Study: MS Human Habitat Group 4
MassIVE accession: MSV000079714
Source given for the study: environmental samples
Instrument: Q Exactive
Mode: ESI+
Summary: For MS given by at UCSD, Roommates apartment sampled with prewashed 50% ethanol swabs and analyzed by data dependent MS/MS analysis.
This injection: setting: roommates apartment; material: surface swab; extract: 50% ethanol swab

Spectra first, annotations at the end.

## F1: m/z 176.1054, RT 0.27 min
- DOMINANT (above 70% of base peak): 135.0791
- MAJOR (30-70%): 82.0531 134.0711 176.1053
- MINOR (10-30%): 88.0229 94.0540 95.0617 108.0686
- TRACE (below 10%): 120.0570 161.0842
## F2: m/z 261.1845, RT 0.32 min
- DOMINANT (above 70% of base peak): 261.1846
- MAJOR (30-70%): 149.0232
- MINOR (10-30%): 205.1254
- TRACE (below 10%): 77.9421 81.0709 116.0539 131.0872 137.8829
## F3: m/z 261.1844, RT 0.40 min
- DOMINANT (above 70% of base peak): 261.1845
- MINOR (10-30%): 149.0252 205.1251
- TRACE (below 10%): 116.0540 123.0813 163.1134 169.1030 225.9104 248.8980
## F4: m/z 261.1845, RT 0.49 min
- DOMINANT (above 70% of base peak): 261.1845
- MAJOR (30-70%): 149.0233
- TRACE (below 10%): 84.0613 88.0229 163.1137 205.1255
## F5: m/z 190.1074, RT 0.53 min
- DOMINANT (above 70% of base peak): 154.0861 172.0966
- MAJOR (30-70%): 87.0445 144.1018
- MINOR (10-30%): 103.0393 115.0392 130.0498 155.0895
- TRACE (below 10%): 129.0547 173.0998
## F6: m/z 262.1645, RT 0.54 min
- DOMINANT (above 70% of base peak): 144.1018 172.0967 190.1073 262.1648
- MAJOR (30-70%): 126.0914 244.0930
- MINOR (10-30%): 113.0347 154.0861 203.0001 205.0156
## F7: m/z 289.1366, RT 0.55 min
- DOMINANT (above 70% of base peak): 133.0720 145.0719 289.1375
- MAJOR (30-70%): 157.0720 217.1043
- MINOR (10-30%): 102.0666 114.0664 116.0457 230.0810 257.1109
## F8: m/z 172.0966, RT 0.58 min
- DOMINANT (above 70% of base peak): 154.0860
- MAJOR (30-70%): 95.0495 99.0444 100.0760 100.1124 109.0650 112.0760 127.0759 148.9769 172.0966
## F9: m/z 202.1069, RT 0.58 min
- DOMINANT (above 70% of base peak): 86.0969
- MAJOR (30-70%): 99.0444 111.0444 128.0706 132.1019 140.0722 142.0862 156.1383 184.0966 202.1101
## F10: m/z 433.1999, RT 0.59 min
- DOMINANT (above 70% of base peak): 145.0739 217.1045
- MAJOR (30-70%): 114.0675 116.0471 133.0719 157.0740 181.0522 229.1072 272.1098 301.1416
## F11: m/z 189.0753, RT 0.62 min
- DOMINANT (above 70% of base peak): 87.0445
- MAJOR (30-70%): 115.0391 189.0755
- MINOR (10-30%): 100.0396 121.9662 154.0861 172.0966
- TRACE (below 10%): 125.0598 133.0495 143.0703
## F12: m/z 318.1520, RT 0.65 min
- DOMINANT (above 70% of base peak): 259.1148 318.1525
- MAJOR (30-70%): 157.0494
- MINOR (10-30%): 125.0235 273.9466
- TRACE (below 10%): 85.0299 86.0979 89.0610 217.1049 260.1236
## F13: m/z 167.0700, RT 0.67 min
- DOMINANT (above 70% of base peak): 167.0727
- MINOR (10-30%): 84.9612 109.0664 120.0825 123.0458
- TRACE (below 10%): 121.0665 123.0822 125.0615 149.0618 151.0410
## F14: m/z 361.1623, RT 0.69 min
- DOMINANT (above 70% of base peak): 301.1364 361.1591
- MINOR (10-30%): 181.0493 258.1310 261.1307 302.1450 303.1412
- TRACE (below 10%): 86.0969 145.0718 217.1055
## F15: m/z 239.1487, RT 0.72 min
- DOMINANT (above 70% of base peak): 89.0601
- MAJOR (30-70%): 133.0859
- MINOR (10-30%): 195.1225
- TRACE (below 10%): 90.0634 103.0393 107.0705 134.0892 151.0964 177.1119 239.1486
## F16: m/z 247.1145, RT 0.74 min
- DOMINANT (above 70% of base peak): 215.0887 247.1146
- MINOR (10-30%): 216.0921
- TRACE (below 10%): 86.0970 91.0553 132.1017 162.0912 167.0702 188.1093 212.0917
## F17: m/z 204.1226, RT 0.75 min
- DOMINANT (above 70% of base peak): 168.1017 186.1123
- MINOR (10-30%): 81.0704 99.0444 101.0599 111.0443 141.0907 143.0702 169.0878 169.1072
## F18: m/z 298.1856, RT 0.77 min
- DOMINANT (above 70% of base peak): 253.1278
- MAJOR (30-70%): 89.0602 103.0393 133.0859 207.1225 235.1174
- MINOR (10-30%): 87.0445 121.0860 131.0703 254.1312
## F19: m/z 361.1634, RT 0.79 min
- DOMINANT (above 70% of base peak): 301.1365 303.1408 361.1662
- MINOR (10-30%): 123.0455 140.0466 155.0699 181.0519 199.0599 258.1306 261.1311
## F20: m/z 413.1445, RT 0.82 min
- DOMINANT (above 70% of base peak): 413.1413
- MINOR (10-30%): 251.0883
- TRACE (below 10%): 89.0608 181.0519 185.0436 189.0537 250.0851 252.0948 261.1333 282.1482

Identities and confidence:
F1 (176.1054): No annotation.
F2 (261.1845): No confident match or formula.
F3 (261.1844): No annotation.
F4 (261.1845): Unassigned.
F5 (190.1074): Ion formula C8H16NO4+; adduct and structure open. Co-elutes with F6, which gives this ion as a fragment: possibly formed in the source.
Peak formulas, by exact mass: 172.0966: C8H14NO3+ (loss of H2O); 154.0861: C8H12NO2+ (loss of 2 H2O); 144.1018: C7H14NO2+ (loss of CH2O2); 130.0498: C5H8NO3+ (loss of C3H8O); 129.0547: C6H9O3+ (loss of C2H7NO); 115.0392: C5H7O3+ (loss of C3H9NO); 103.0393: C4H7O3+ (loss of C4H9NO); 87.0445: C4H7O2+ (loss of C4H9NO2)
F6 (262.1645): Likely formula C12H23NO5 ([M+H]+, ion C12H24NO5+).
Peak formulas, by exact mass: 262.1648: C12H24NO5+ (precursor); 190.1073: C8H16NO4+ (loss of C4H8O); 172.0967: C8H14NO3+ (loss of C4H10O2); 144.1018: C7H14NO2+ (loss of C5H10O3); 126.0914: C7H12NO+ (loss of C5H12O4)
F7 (289.1366): Ion formula C8H17N8O4+; adduct and structure open.
Peak formulas, by exact mass: 289.1375: C8H17N8O4+ (precursor); 217.1043: C6H13N6O3+ (loss of C2H4N2O); 157.0720: C5H9N4O2+ (loss of C3H8N4O2); 145.0719: C4H9N4O2+ (loss of C4H8N4O2); 116.0457: C3H6N3O2+ (loss of C5H11N5O2); 114.0664: C4H8N3O+ (loss of C4H9N5O3); 102.0666: C3H8N3O+ (loss of C5H9N5O3)
F8 (172.0966): Ion formula C8H14NO3+; adduct and structure open. May be an in-source fragment of F5.
Peak formulas, by exact mass: 172.0966: C8H14NO3+ (precursor); 154.0860: C8H12NO2+ (loss of H2O); 127.0759: C7H11O2+ (loss of CH3NO); 112.0760: C6H10NO+ (loss of C2H4O2); 109.0650: C7H9O+ (loss of CH5NO2); 100.1124: C6H14N+ (loss of C2O3); 100.0760: C5H10NO+ (loss of C3H4O2); 99.0444: C5H7O2+ (loss of C3H7NO); 95.0495: C6H7O+ (loss of C2H7NO2)
F9 (202.1069): No annotation.
F10 (433.1999): Not annotated.
F11 (189.0753): Ion formula C8H13O5+; adduct and structure open.
Peak formulas, by exact mass: 189.0755: C8H13O5+ (precursor); 143.0703: C7H11O3+ (loss of CH2O2); 133.0495: C5H9O4+ (loss of C3H4O); 125.0598: C7H9O2+ (loss of CH2O2 + H2O); 115.0391: C5H7O3+ (loss of C3H6O2); 87.0445: C4H7O2+ (loss of C4H6O3)
F12 (318.1520): Unassigned.
F13 (167.0700): No confident match or formula.
F14 (361.1623): No annotation.
F15 (239.1487): Ion formula C10H23O6+; adduct and structure open. Possibly formed in the source.
Peak formulas, by exact mass: 239.1486: C10H23O6+ (precursor); 195.1225: C8H19O5+ (loss of C2H4O); 177.1119: C8H17O4+ (loss of C2H6O2); 151.0964: C6H15O4+ (loss of C4H8O2); 89.0601: C4H9O2+ (loss of C6H14O4)
F16 (247.1145): Not annotated.
F17 (204.1226): Ion formula C9H18NO4+; adduct and structure open.
Peak formulas, by exact mass: 186.1123: C9H16NO3+ (loss of H2O); 168.1017: C9H14NO2+ (loss of 2 H2O); 143.0702: C7H11O3+ (loss of C2H7NO); 141.0907: C8H13O2+ (loss of CH5NO2); 111.0443: C6H7O2+ (loss of C3H11NO2); 101.0599: C5H9O2+ (loss of C4H9NO2); 99.0444: C5H7O2+ (loss of C4H11NO2); 81.0704: C6H9+ (loss of C3H9NO4)
F18 (298.1856): Likely formula C12H24O7 ([M+NH4]+, ion C12H28NO7+).
Peak formulas, by exact mass: 253.1278: C10H21O7+ (loss of C2H7N); 235.1174: C10H19O6+ (loss of C2H9NO); 207.1225: C9H19O5+ (loss of C3H9NO2); 131.0703: C6H11O3+ (loss of C6H17NO4); 121.0860: C5H13O3+ (loss of C7H15NO4); 103.0393: C4H7O3+ (loss of C8H21NO4); 89.0602: C4H9O2+; 87.0445: C4H7O2+
Chance of each structure for C12H24O7 [M+NH4]+: CCOC(=O)COCCOCCOCCOCCO, p=0.48; something else, p=0.52
F19 (361.1634): No annotation.
F20 (413.1445): No confident match or formula.
